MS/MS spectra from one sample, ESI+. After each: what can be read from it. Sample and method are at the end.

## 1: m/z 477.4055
'70.0651','0.662' C4H8N+|'89.0596','0.061'|'133.0860','0.034'|'152.1070','0.146' C9H14NO+|'154.1227','0.072' C9H16NO+|'164.1070','0.127' C10H14NO+|'176.1435','0.053' C12H18N+|'192.1384','0.025'|'203.1544','0.381' C13H19N2+|'204.1385','1.000' C13H18NO+|'221.1652','0.470' C13H21N2O+|'239.1758','0.053' C13H23N2O2+|'308.2951','0.472' C20H38NO+|'459.3944','0.383' C29H51N2O2+ loss of H2O
-> Tentative composition C29H53N2O3+. Elutes at 11.5 min.
Candidates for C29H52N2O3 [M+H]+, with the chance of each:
  Xestospongin b, CC1CN2CCCC3CCCCCCC4CCN5CCCC(O)(CCCCCCC1OC32)C5O4: 0.10
  not listed: 0.90

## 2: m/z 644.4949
'87.0440','0.075' C4H7O2+|'89.0596','1.000' C4H9O2+|'131.0703','0.025' C6H11O3+|'133.0859','0.616' C6H13O3+|'177.1122','0.134' C8H17O4+|'221.1387','0.036' C10H21O5+|'283.1757','0.023' C12H27O7+|'371.2275','0.023' C16H35O9+|'415.2538','0.025' C18H39O10+|'459.2796','0.271' C20H43O11+|'644.4927','0.023' C32H70NO11+ precursor
-> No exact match. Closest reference: Polidocanol, CCCCCCCCCCCCOCCOCCOCCOCCOCCOCCOCCOCCOCCO ([M+NH4]+ 600.4681), shifted by +44.0262 (+C2H4O). That gives C32H66O11 ([M+NH4]+). The link is tentative. Elutes at 11.6 min.

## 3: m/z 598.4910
'87.0438','0.077' C4H7O2+|'89.0595','1.000'|'103.0387','0.094' C4H7O3+|'103.0750','0.063' C5H11O2+|'124.0870','0.062'|'133.0859','0.645'|'177.1124','0.167'|'211.2056','0.039'|'221.1392','0.033'|'283.1766','0.057' C12H27O7+|'311.2957','0.174' C20H39O2+|'327.2028','0.050' C14H31O8+|'371.2288','0.398' C16H35O9+|'598.4969','0.057'
-> C31H68NO9+; most likely C31H64O9 as [M+NH4]+. No structure assigned. Elutes at 11.6 min.
Candidates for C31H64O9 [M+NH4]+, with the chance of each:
  CCCCCCCCCCCCCCCOCCOCCOCCOCCOCCOCCOCCOCCO: 0.26
  CCCCCCCCCCCCCC(C)OCCOCCOCCOCCOCCOCCOCCOCCO (in silico): 0.05
  CC(C)CCCC(C)CCCC(C)CCOCCOCCOCCOCCOCCOCCOCCOCCO: 0.04
  not listed: 0.65

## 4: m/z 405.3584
'69.0698','0.092' C5H9+|'71.0855','0.382' C5H11+|'75.0441','0.109' C3H7O2+|'85.1012','0.063' C6H13+|'87.0441','0.066' C4H7O2+|'89.0597','1.000'|'95.0850','0.036'|'101.0598','0.152' C5H9O2+|'107.0703','0.189' C4H11O3+|'119.0701','0.076' C5H11O3+|'133.0857','0.034'|'145.0863','0.112' C7H13O3+|'163.0963','0.056' C7H15O4+|'181.1077','0.448' C7H17O5+
-> C23H49O5+; most likely C23H48O5 as [M+H]+. No structure assigned. Elutes at 11.6 min.
Candidates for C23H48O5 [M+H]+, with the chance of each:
  CCCCCCCCCCCCCCCCOCC(O)COCCOCCO (in silico): 0.09
  3-(3-hexadecoxy-2-methoxypropoxy)propane-1,2-diol, CCCCCCCCCCCCCCCCOCC(COCC(O)CO)OC: 0.03
  1-octoxy-3-[2-(2-octoxyethoxy)ethoxy]propan-2-ol, CCCCCCCCOCCOCCOCC(O)COCCCCCCCC: 0.03
  not listed: 0.85

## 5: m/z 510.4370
'71.0852','0.043' C5H11+|'81.0697','0.035'|'85.1011','0.030'|'87.0437','0.095' C4H7O2+|'89.0594','1.000'|'103.0386','0.121' C4H7O3+|'131.0701','0.035'|'133.0856','0.601'|'177.1121','0.149'|'195.1229','0.058' C8H19O5+|'211.2053','0.075' C14H27O+|'239.1491','0.061' C10H23O6+|'283.1758','0.771' C12H27O7+|'297.1552','0.052'
-> C27H60NO7+; most likely C27H56O7 as [M+NH4]+. No structure assigned. Elutes at 11.7 min.
Candidates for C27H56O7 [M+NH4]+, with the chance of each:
  CCCCCCCCCCCCCCCOCCOCCOCCOCCOCCOCCO: 0.36
  CCCCCCCCCCCCCC(C)OCCOCCOCCOCCOCCOCCO (in silico): 0.07
  not listed: 0.57

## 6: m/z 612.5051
'87.0439','0.123' C4H7O2+|'89.0597','1.000'|'117.0906','0.063' C6H13O2+|'133.0860','0.466'|'177.1124','0.124'|'194.1540','0.062' C12H20NO+|'257.1881','0.052'|'257.2493','0.058'|'283.1754','0.044' C12H27O7+|'327.2017','0.043' C14H31O8+|'371.2291','0.288' C16H35O9+|'415.2577','0.054'|'512.4180','0.183'|'612.5142','0.118'
-> C32H70NO9+; most likely C32H66O9 as [M+NH4]+. No structure assigned. Elutes at 11.7 min.
Candidates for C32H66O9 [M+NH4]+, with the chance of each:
  CCCCCCCCCCCCCCCCOCCOCCOCCOCCOCCOCCOCCOCCO: 0.49
  CCCCCCCCCCCCCCC(C)OCCOCCOCCOCCOCCOCCOCCOCCO (in silico): 0.03
  not listed: 0.48

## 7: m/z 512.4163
'87.0441','0.029'|'89.0597','1.000' C4H9O2+|'133.0861','0.658' C6H13O3+|'177.1124','0.113' C8H17O4+|'221.1388','0.028'|'239.1493','0.048' C10H23O6+|'283.1758','0.048' C12H27O7+|'327.2019','0.496' C14H31O8+
-> C26H58NO8+; most likely C26H54O8 as [M+NH4]+. No structure assigned. Likely class: Organooxygen compounds. Elutes at 11.7 min.
Candidates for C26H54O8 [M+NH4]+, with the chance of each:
  Dodecylheptaglycol, CCCCCCCCCCCCOCCOCCOCCOCCOCCOCCOCCO: 0.30
  CCCCCCCCCCC(C)OCCOCCOCCOCCOCCOCCOCCO (in silico): 0.05
  not listed: 0.65

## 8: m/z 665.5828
'83.0854','0.026'|'89.0596','0.112'|'115.0865','1.000' C5H11N2O+|'116.0706','0.093' C5H10NO2+|'116.0899','0.127'|'133.0860','0.053'|'283.1761','0.039'|'333.2903','0.041' C21H37N2O+|'334.2934','0.044'|'351.3007','0.198' C21H39N2O2+|'352.3017','0.212' C25H38N+|'353.2880','0.062'|'369.3114','0.134' C21H41N2O3+|'370.3145','0.140'
-> C40H77N2O5+; most likely C40H76N2O5 as [M+H]+. No structure assigned. Elutes at 11.7 min.
Candidates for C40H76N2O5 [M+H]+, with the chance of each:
  CCCCCCCCCCCCCC(CC(=O)NC(CCCN)C(=O)O)OC(=O)CCCCCCCCCC1CC1CCCCCC: 0.10
  CCCCCCCCCC=CCCCCCCCC(=O)OC(CCCCCCCC)CCCCCCC(=O)NC(CCCN)C(=O)O: 0.08
  not listed: 0.82

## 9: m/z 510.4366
'71.0852','0.051' C5H11+|'87.0436','0.079' C4H7O2+|'89.0594','1.000'|'103.0385','0.096' C4H7O3+|'103.0751','0.033'|'133.0856','0.570'|'177.1119','0.106'|'195.1228','0.039'|'211.2055','0.058' C14H27O+|'239.1494','0.051' C10H23O6+|'254.2473','0.031'|'283.1757','0.798' C12H27O7+|'297.1560','0.056'|'510.4400','0.061' C27H60NO7+ precursor
-> C27H60NO7+; most likely C27H56O7 as [M+NH4]+. No structure assigned. Elutes at 11.7 min.
Candidates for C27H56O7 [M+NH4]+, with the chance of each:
  CCCCCCCCCCCCCCCOCCOCCOCCOCCOCCOCCO: 0.36
  CCCCCCCCCCCCCC(C)OCCOCCOCCOCCOCCOCCO (in silico): 0.07
  not listed: 0.57

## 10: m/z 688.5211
'87.0439','0.103' C4H7O2+|'89.0595','1.000' C4H9O2+|'131.0703','0.029'|'133.0858','0.618' C6H13O3+|'137.0685','0.074'|'175.0965','0.022'|'177.1122','0.132' C8H17O4+|'221.1386','0.033'|'283.1758','0.026'|'503.3060','0.227' C22H47O12+
-> C34H74NO12+; most likely C34H70O12 as [M+NH4]+. No structure assigned. Elutes at 11.7 min.
Candidates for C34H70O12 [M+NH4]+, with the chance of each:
  CCCCCCCCCCCCOCCOCCOCCOCCOCCOCCOCCOCCOCCOCCOCCO: 0.36
  CCCCCCCCCCC(C)OCCOCCOCCOCCOCCOCCOCCOCCOCCOCCOCCO (in silico): 0.04
  not listed: 0.60

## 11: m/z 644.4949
'87.0440','0.081' C4H7O2+|'89.0596','1.000' C4H9O2+|'131.0703','0.028' C6H11O3+|'133.0859','0.620' C6H13O3+|'177.1122','0.125' C8H17O4+|'221.1386','0.029' C10H21O5+|'283.1760','0.022' C12H27O7+|'371.2284','0.020' C16H35O9+|'415.2545','0.024' C18H39O10+|'459.2797','0.246' C20H43O11+
-> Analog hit: Polidocanol | CCCCCCCCCCCCOCCOCCOCCOCCOCCOCCOCCOCCOCCO | [M+NH4]+ | delta +44.0262 | +C2H4O. So [M+NH4]+ of C32H66O11. The link is tentative. Elutes at 11.8 min.

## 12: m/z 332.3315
'59.0685','0.067'|'64.9772','0.031'|'79.9805','0.024'|'89.0596','0.046'|'91.0541','1.000' C7H7+|'92.0575','0.397'|'104.0126','0.022'|'240.2689','0.100' C16H34N+ loss of C7H8|'241.2729','0.260'|'321.0334','0.028'
-> Benzyl-dimethyl-tetradecylammonium, CCCCCCCCCCCCCC[N+](C)(C)Cc1ccccc1 or a close isomer (C23H42N, [M]+). Elutes at 11.8 min.
Candidates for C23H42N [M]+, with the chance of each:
  Benzyl-dimethyl-tetradecylammonium, CCCCCCCCCCCCCC[N+](C)(C)Cc1ccccc1: 0.47
  not listed: 0.53

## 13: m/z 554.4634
'73.0286','0.033'|'85.1009','0.034'|'87.0439','0.148' C4H7O2+|'89.0596','1.000'|'103.0389','0.107' C4H7O3+|'133.0860','0.693'|'175.0967','0.032'|'177.1127','0.138'|'211.2064','0.102' C14H27O+|'239.1505','0.045'|'283.1772','0.063'|'311.1273','0.041'|'327.2029','0.498' C14H31O8+|'554.4642','0.062' C29H64NO8+ precursor
-> C29H64NO8+; most likely C29H60O8 as [M+NH4]+. No structure assigned. Elutes at 11.8 min.
Candidates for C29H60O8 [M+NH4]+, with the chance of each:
  CCCCCCCCCCCCCCCOCCOCCOCCOCCOCCOCCOCCO: 0.24
  CCCCCCCCCCCCCC(C)OCCOCCOCCOCCOCCOCCOCCO (in silico): 0.06
  not listed: 0.70

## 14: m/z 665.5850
'89.0596','0.130'|'115.0866','1.000' C5H11N2O+|'116.0706','0.095' C5H10NO2+|'116.0900','0.116'|'133.0860','0.075'|'283.1763','0.044'|'284.1799','0.042'|'333.2913','0.058' C21H37N2O+|'334.2948','0.052' C18H40NO4+|'351.3020','0.207' C21H39N2O2+|'352.3037','0.235'|'353.2896','0.066'|'369.3130','0.141' C21H41N2O3+|'370.3162','0.138'
-> C40H77N2O5+; most likely C40H76N2O5 as [M+H]+. No structure assigned. Elutes at 11.8 min.
Candidates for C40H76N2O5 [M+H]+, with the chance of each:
  CCCCCCCCCCCCCC(CC(=O)NC(CCCN)C(=O)O)OC(=O)CCCCCCCCCC1CC1CCCCCC: 0.10
  CCCCCCCCCC=CCCCCCCCC(=O)OC(CCCCCCCC)CCCCCCC(=O)NC(CCCN)C(=O)O: 0.08
  not listed: 0.82

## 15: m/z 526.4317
'87.0441','0.034'|'89.0598','1.000'|'133.0861','0.695'|'177.1125','0.126'|'221.1389','0.029'|'239.1494','0.050' C10H23O6+|'283.1760','0.046' C12H27O7+|'327.2019','0.562' C14H31O8+
-> C27H60NO8+; most likely C27H56O8 as [M+NH4]+. No structure assigned. Likely class: Organooxygen compounds. Elutes at 11.8 min.
Candidates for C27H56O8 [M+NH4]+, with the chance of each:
  CCCCCCCCCCCCCOCCOCCOCCOCCOCCOCCOCCO: 0.19
  CCCCCCCCCCCC(C)OCCOCCOCCOCCOCCOCCOCCO (in silico): 0.10
  not listed: 0.71

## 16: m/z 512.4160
'87.0440','0.030'|'89.0596','1.000' C4H9O2+|'133.0859','0.657' C6H13O3+|'177.1123','0.114' C8H17O4+|'221.1387','0.028'|'239.1492','0.040' C10H23O6+|'283.1757','0.053' C12H27O7+|'327.2017','0.483' C14H31O8+
-> C26H58NO8+; most likely C26H54O8 as [M+NH4]+. No structure assigned. Likely class: Organooxygen compounds. Elutes at 11.8 min.
Candidates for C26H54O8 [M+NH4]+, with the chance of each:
  Dodecylheptaglycol, CCCCCCCCCCCCOCCOCCOCCOCCOCCOCCOCCO: 0.30
  CCCCCCCCCCC(C)OCCOCCOCCOCCOCCOCCOCCO (in silico): 0.05
  not listed: 0.65

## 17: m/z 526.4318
'87.0440','0.030'|'89.0597','1.000'|'90.0630','0.162'|'133.0860','0.581'|'134.0894','0.161'|'177.1124','0.103'|'178.1158','0.039'|'221.1388','0.020'|'239.1493','0.030'|'240.1527','0.021'|'283.1761','0.033'|'284.1798','0.021'|'327.2020','0.288' C14H31O8+|'328.2054','0.300'
-> C27H60NO8+; most likely C27H56O8 as [M+NH4]+. No structure assigned. Elutes at 11.9 min.
Candidates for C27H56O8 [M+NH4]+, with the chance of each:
  CCCCCCCCCCCCCOCCOCCOCCOCCOCCOCCOCCO: 0.18
  CCCCCCCCCCCC(C)OCCOCCOCCOCCOCCOCCOCCO (in silico): 0.06
  not listed: 0.76

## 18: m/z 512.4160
'87.0439','0.039'|'89.0595','1.000' C4H9O2+|'133.0858','0.663' C6H13O3+|'177.1121','0.119' C8H17O4+|'221.1384','0.026'|'239.1490','0.041' C10H23O6+|'283.1752','0.054' C12H27O7+|'327.2010','0.491' C14H31O8+
-> C26H58NO8+; most likely C26H54O8 as [M+NH4]+. No structure assigned. Likely class: Organooxygen compounds. Elutes at 11.9 min.
Candidates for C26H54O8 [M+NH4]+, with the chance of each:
  Dodecylheptaglycol, CCCCCCCCCCCCOCCOCCOCCOCCOCCOCCOCCO: 0.30
  CCCCCCCCCCC(C)OCCOCCOCCOCCOCCOCCOCCO (in silico): 0.05
  not listed: 0.65

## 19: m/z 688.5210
'87.0440','0.100' C4H7O2+|'89.0596','1.000' C4H9O2+|'131.0702','0.039'|'133.0858','0.624' C6H13O3+|'137.0685','0.057'|'175.0967','0.023'|'177.1122','0.138' C8H17O4+|'221.1384','0.037'|'283.1752','0.022'|'459.2792','0.026'|'503.3053','0.234' C22H47O12+
-> C34H74NO12+; most likely C34H70O12 as [M+NH4]+. No structure assigned. Elutes at 11.9 min.
Candidates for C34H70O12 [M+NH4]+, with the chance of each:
  CCCCCCCCCCCCOCCOCCOCCOCCOCCOCCOCCOCCOCCOCCOCCO: 0.36
  CCCCCCCCCCC(C)OCCOCCOCCOCCOCCOCCOCCOCCOCCOCCOCCO (in silico): 0.04
  not listed: 0.60

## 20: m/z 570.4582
'87.0439','0.048' C4H7O2+|'89.0595','1.000' C4H9O2+|'90.0629','0.151'|'133.0858','0.553' C6H13O3+|'134.0892','0.145'|'177.1121','0.117' C8H17O4+|'178.1156','0.040'|'221.1385','0.022'|'283.1753','0.029'|'327.2008','0.025'|'328.2042','0.022'|'371.2276','0.220' C16H35O9+|'372.2310','0.256'
-> C29H64NO9+; most likely C29H60O9 as [M+NH4]+. No structure assigned. Likely class: Organooxygen compounds. Elutes at 11.9 min.
Candidates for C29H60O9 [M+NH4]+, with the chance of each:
  CCCCCCCCCCCC(C)OCCOCCOCCOCCOCCOCCOCCOCCO: 0.26
  CCCCCCCCCCCCCOCCOCCOCCOCCOCCOCCOCCOCCO: 0.14
  CCCCCCCCCCC(CC)OCCOCCOCCOCCOCCOCCOCCOCCO (in silico): 0.04
  CCCCCCC(CCCCCC)OCCOCCOCCOCCOCCOCCOCCOCCO (in silico): 0.03
  not listed: 0.53

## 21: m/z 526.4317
'87.0440','0.034'|'89.0596','1.000'|'133.0859','0.687'|'177.1123','0.125'|'221.1386','0.027'|'239.1492','0.048' C10H23O6+|'283.1755','0.046' C12H27O7+|'327.2015','0.571' C14H31O8+
-> C27H60NO8+; most likely C27H56O8 as [M+NH4]+. No structure assigned. Likely class: Organooxygen compounds. Elutes at 12.0 min.
Candidates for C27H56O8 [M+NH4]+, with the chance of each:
  CCCCCCCCCCCCCOCCOCCOCCOCCOCCOCCOCCO: 0.19
  CCCCCCCCCCCC(C)OCCOCCOCCOCCOCCOCCOCCO (in silico): 0.10
  not listed: 0.71

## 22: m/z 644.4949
'87.0439','0.087' C4H7O2+|'89.0596','1.000' C4H9O2+|'131.0702','0.023' C6H11O3+|'133.0858','0.629' C6H13O3+|'177.1122','0.137' C8H17O4+|'221.1385','0.032' C10H21O5+|'283.1755','0.022' C12H27O7+|'371.2275','0.021' C16H35O9+|'415.2536','0.025' C18H39O10+|'459.2797','0.269' C20H43O11+
-> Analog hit: Polidocanol | CCCCCCCCCCCCOCCOCCOCCOCCOCCOCCOCCOCCOCCO | [M+NH4]+ | delta +44.0262 | +C2H4O. Likely C32H66O11, observed as [M+NH4]+. The formula is firmer than the structure. Elutes at 12.0 min.

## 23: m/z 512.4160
'87.0441','0.034'|'89.0597','1.000' C4H9O2+|'133.0860','0.683' C6H13O3+|'177.1123','0.117' C8H17O4+|'221.1387','0.029'|'239.1493','0.045' C10H23O6+|'283.1756','0.049' C12H27O7+|'327.2015','0.520' C14H31O8+
-> C26H58NO8+; most likely C26H54O8 as [M+NH4]+. No structure assigned. Likely class: Organooxygen compounds. Elutes at 12.0 min.
Candidates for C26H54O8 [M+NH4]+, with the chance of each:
  Dodecylheptaglycol, CCCCCCCCCCCCOCCOCCOCCOCCOCCOCCOCCO: 0.30
  CCCCCCCCCCC(C)OCCOCCOCCOCCOCCOCCOCCO (in silico): 0.05
  not listed: 0.65

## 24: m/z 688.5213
'87.0440','0.098' C4H7O2+|'89.0597','1.000' C4H9O2+|'131.0704','0.031' C6H11O3+|'133.0860','0.650' C6H13O3+|'137.0687','0.051'|'175.0967','0.022' C8H15O4+|'177.1124','0.149' C8H17O4+|'221.1391','0.033' C10H21O5+|'283.1763','0.023' C12H27O7+|'309.1918','0.021' C14H29O7+|'459.2803','0.021' C20H43O11+|'503.3068','0.247' C22H47O12+
-> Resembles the [M+NH4]+ spectrum of Polidocanol (CCCCCCCCCCCCOCCOCCOCCOCCOCCOCCOCCOCCOCCO, m/z 600.4681); the precursor differs by +C4H8O2. Likely C34H70O12, observed as [M+NH4]+. The link is tentative. Elutes at 12.0 min.

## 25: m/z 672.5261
'87.0439','0.084' C4H7O2+|'89.0595','1.000' C4H9O2+|'131.0701','0.025'|'133.0858','0.636' C6H13O3+|'177.1121','0.143' C8H17O4+|'221.1383','0.036'|'371.2276','0.021'|'415.2531','0.027'|'459.2792','0.285' C20H43O11+|'672.5214','0.031' C34H74NO11+ precursor
-> C34H74NO11+; most likely C34H70O11 as [M+NH4]+. No structure assigned. Elutes at 12.0 min.
Candidates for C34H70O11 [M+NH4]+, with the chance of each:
  CCCCCCCCCCCCCCOCCOCCOCCOCCOCCOCCOCCOCCOCCOCCO: 0.28
  CCCCCCCCCCCCC(C)OCCOCCOCCOCCOCCOCCOCCOCCOCCOCCO (in silico): 0.05
  not listed: 0.67

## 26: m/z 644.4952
'87.0440','0.086' C4H7O2+|'89.0597','1.000' C4H9O2+|'131.0704','0.023' C6H11O3+|'133.0860','0.628' C6H13O3+|'177.1125','0.137' C8H17O4+|'221.1389','0.037' C10H21O5+|'283.1763','0.025' C12H27O7+|'371.2284','0.028' C16H35O9+|'415.2547','0.025' C18H39O10+|'459.2807','0.270' C20H43O11+|'644.4942','0.021' C32H70NO11+ precursor
-> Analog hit: Polidocanol | CCCCCCCCCCCCOCCOCCOCCOCCOCCOCCOCCOCCOCCO | [M+NH4]+ | delta +44.0262 | +C2H4O. Ion C32H70NO11+, neutral C32H66O11. The formula is firmer than the structure. Elutes at 12.0 min.

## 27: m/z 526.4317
'87.0441','0.034'|'89.0598','1.000'|'133.0860','0.675'|'177.1123','0.125'|'221.1387','0.031'|'239.1492','0.051' C10H23O6+|'283.1755','0.047' C12H27O7+|'327.2013','0.574' C14H31O8+
-> C27H60NO8+; most likely C27H56O8 as [M+NH4]+. No structure assigned. Elutes at 12.1 min.
Candidates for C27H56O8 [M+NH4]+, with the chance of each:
  CCCCCCCCCCCCCOCCOCCOCCOCCOCCOCCOCCO: 0.19
  CCCCCCCCCCCC(C)OCCOCCOCCOCCOCCOCCOCCO (in silico): 0.10
  not listed: 0.71

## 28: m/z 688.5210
'87.0439','0.100' C4H7O2+|'89.0595','1.000' C4H9O2+|'131.0702','0.028' C6H11O3+|'133.0858','0.629' C6H13O3+|'137.0684','0.047'|'175.0964','0.023' C8H15O4+|'177.1121','0.137' C8H17O4+|'221.1384','0.042' C10H21O5+|'283.1751','0.024' C12H27O7+|'309.1909','0.021' C14H29O7+|'503.3054','0.246' C22H47O12+|'688.5230','0.055' C34H74NO12+ precursor
-> Level 3: related to the [M+NH4]+ ion of Polidocanol, CCCCCCCCCCCCOCCOCCOCCOCCOCCOCCOCCOCCOCCO, with +C4H8O2 (+88.0524 Da). Likely C34H70O12, observed as [M+NH4]+. The link is tentative. Elutes at 12.1 min.

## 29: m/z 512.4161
'87.0439','0.032'|'89.0595','1.000' C4H9O2+|'133.0858','0.644' C6H13O3+|'177.1120','0.116' C8H17O4+|'221.1383','0.027'|'239.1488','0.049' C10H23O6+|'283.1751','0.050' C12H27O7+|'327.2007','0.483' C14H31O8+
-> C26H58NO8+; most likely C26H54O8 as [M+NH4]+. No structure assigned. Likely class: Organooxygen compounds. Elutes at 12.1 min.
Candidates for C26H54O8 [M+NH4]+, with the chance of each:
  Dodecylheptaglycol, CCCCCCCCCCCCOCCOCCOCCOCCOCCOCCOCCO: 0.30
  CCCCCCCCCCC(C)OCCOCCOCCOCCOCCOCCOCCO (in silico): 0.05
  not listed: 0.65

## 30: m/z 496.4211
'87.0440','0.026'|'89.0596','1.000'|'133.0858','0.583'|'177.1121','0.125'|'195.1225','0.054' C8H19O5+|'239.1488','0.050' C10H23O6+|'283.1750','0.634' C12H27O7+
-> C26H58NO7+; most likely C26H54O7 as [M+NH4]+. No structure assigned. Elutes at 12.1 min.
Candidates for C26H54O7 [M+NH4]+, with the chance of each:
  3,6,9,12,15,18-Hexaoxadotriacontan-1-ol, CCCCCCCCCCCCCCOCCOCCOCCOCCOCCOCCO: 0.30
  CCCCCCCCCCCCC(C)OCCOCCOCCOCCOCCOCCO (in silico): 0.07
  not listed: 0.63

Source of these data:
Species: Burkholderia
Instrument: Orbitrap ID-X
Preparation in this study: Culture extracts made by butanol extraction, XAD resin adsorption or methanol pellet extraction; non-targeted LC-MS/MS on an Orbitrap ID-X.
Sample metadata: medium: M20; method: Orbitrap ID-X LC-MS/MS; extract: butanol
Study: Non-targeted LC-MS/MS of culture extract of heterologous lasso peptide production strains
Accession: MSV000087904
